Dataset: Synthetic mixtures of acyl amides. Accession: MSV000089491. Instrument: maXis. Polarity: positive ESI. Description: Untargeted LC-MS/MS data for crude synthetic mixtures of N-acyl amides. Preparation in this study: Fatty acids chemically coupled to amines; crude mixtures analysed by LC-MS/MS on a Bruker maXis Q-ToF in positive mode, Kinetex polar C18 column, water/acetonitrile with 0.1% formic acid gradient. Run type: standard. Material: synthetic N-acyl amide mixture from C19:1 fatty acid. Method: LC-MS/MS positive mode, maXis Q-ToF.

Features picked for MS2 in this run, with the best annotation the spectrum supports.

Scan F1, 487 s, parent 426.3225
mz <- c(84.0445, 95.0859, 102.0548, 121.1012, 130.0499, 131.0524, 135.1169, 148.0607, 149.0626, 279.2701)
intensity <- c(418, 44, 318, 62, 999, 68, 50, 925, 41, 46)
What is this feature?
Ion C24H44NO5+, likely [M+H]+ of C24H43NO5; structure open. Class: Carboxylic acids and derivatives. Estimated probability 0.98.
Peak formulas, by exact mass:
m/z 84.0445 C4H6NO+
m/z 95.0859 C7H11+
m/z 102.0548 C4H8NO2+
m/z 121.1012 C9H13+
m/z 130.0499 C5H8NO3+
m/z 135.1169 C10H15+
m/z 148.0607 C5H10NO4+

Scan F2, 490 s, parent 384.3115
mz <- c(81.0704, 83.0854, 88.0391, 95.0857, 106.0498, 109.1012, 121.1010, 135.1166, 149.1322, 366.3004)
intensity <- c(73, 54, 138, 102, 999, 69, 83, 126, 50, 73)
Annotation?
The ion is C22H42NO4+. Class: Carboxylic acids and derivatives. Estimated probability 1.00.
Peak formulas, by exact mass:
m/z 81.0704 C6H9+
m/z 83.0854 C6H11+
m/z 88.0391 C3H6NO2+
m/z 95.0857 C7H11+
m/z 106.0498 C3H8NO3+
m/z 109.1012 C8H13+
m/z 121.1010 C9H13+
m/z 135.1166 C10H15+
m/z 149.1322 C11H17+
m/z 366.3004 C22H40NO3+ (loss of H2O)

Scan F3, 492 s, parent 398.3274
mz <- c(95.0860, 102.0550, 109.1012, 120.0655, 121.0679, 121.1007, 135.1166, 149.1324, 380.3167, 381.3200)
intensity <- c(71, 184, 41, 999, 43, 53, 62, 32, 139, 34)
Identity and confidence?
The ion is C23H44NO4+. Class: Carboxylic acids and derivatives. Estimated probability 1.00.
Peak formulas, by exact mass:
m/z 95.0860 C7H11+
m/z 102.0550 C4H8NO2+
m/z 109.1012 C8H13+
m/z 120.0655 C4H10NO3+
m/z 121.1007 C9H13+
m/z 135.1166 C10H15+
m/z 380.3167 C23H42NO3+ (loss of H2O)

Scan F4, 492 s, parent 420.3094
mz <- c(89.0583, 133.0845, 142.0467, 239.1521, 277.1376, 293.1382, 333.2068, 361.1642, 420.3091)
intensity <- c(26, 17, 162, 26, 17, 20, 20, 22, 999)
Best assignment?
Ion C23H43NNaO4+, likely [M+Na]+ of C23H43NO4; structure open. Class: Carboxylic acids and derivatives. Another ion of the same compound would help confirm this. Estimated probability 0.92.
Peak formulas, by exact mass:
m/z 142.0467 C4H9NNaO3+
m/z 239.1521 C13H21NO3+•
m/z 420.3091 precursor

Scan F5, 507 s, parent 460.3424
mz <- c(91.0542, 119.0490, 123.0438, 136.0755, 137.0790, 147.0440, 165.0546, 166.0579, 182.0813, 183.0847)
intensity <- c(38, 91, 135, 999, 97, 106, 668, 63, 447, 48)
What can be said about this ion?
The ion is C28H46NO4+. Class: Carboxylic acids and derivatives. Estimated probability 0.99.
Peak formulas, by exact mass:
m/z 119.0490 C8H7O+
m/z 136.0755 C8H10NO+
m/z 147.0440 C9H7O2+
m/z 165.0546 C9H9O3+
m/z 182.0813 C9H12NO3+
